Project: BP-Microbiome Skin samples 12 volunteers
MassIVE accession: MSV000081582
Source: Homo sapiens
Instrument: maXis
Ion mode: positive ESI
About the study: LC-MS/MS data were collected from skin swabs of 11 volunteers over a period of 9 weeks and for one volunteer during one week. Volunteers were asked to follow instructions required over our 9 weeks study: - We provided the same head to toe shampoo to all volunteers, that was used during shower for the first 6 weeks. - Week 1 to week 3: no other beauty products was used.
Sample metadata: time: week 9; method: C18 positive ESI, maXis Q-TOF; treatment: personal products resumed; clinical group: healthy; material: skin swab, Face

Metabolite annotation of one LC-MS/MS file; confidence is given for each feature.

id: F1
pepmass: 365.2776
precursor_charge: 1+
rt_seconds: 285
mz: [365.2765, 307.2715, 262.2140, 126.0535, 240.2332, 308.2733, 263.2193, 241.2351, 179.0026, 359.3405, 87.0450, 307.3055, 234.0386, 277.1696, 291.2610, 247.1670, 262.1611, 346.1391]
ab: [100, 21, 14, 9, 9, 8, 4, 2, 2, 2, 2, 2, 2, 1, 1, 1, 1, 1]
assignment: ["C19H38N2NaO3+ precursor", null, null, null, "C15H30NO+ (C4H8NNaO2 lost)", null, null, null, null, null, "C4H7O2+", null, null, null, null, "C14H24NaO2+ (C5H14N2O lost)", null, null]
Assignment: Lauramidopropyl betaine, CCCCCCCCCCCC(=O)NCCC[N+](C)(C)CC(=O)[O-] or a close isomer (C19H38N2O3, [M+Na]+). Likely class: Carboxylic acids and derivatives.
Candidates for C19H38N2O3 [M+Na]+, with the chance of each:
- Lauramidopropyl betaine, CCCCCCCCCCCC(=O)NCCC[N+](C)(C)CC(=O)[O-]: 0.90
- not listed: 0.10

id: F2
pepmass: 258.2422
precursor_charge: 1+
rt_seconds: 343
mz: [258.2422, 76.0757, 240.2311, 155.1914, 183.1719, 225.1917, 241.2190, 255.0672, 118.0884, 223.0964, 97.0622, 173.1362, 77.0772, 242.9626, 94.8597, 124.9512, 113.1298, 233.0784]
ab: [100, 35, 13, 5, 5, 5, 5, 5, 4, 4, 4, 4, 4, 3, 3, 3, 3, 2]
assignment: ["C15H32NO2+ precursor", "C3H10NO+ (C12H22O lost)", "C15H30NO+ (H2O lost)", null, null, null, null, null, null, null, null, null, null, null, null, null, null, null]
Assignment: Ion C15H32NO2+, likely [M+H]+ of C15H31NO2; structure open.
Candidates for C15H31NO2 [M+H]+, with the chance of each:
- Lauric isopropanolamide, CCCCCCCCCCCC(=O)NCC(C)O: 0.43
- N-(3-hydroxypropyl)dodecanamide, CCCCCCCCCCCC(=O)NCCCO: 0.04
- not listed: 0.53

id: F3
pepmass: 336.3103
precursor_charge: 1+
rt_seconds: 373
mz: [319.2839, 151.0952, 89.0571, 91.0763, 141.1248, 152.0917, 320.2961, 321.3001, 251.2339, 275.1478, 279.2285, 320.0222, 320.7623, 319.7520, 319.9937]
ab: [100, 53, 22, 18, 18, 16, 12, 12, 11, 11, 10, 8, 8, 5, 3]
assignment: ["C18H39O4+ (NH3 lost)", "C6H15O4+ (C12H27N lost)", null, "C4H11O2+", null, "C5H14NO4+ (C13H28 lost)", null, null, null, null, null, null, null, null, null]
Assignment: The ion is C18H42NO4+. This ion alone may not settle the call.

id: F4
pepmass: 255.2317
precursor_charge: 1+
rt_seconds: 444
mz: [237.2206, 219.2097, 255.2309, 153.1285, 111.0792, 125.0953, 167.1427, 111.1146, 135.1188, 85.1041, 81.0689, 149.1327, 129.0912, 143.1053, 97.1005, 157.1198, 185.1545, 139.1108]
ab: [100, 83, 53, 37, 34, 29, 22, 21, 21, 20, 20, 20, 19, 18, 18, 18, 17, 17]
assignment: ["C16H29O+ (H2O lost)", "C16H27+ (2 H2O lost)", "C16H31O2+ precursor", "C10H17O+ (C6H14O lost)", "C7H11O+ (C9H20O lost)", "C8H13O+ (C8H18O lost)", "C11H19O+ (C5H12O lost)", null, null, null, "C6H9+ (C10H22O2 lost)", null, "C7H13O2+ (C9H18 lost)", "C8H15O2+ (C8H16 lost)", "C7H13+ (C9H18O2 lost)", null, "C11H21O2+ (C5H10 lost)", "C9H15O+ (C7H16O lost)"]
Assignment: The ion is C16H31O2+.

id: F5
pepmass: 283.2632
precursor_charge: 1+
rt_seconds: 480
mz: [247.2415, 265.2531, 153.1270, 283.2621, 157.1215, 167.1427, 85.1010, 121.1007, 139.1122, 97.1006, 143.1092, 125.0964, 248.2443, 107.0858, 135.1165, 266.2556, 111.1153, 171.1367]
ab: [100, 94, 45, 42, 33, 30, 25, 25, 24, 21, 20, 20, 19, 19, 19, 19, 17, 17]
assignment: ["C18H31+ (2 H2O lost)", "C18H33O+ (H2O lost)", "C10H17O+ (C8H18O lost)", "C18H35O2+ precursor", "C9H17O2+ (C9H18 lost)", "C11H19O+ (C7H16O lost)", "C6H13+ (C12H22O2 lost)", "C9H13+ (C9H22O2 lost)", "C9H15O+ (C9H20O lost)", "C7H13+ (C11H22O2 lost)", null, "C8H13O+ (C10H22O lost)", null, "C8H11+ (C10H24O2 lost)", "C10H15+ (C8H20O2 lost)", null, "C8H15+ (C10H20O2 lost)", "C10H19O2+ (C8H16 lost)"]
Assignment: The ion is C18H35O2+.
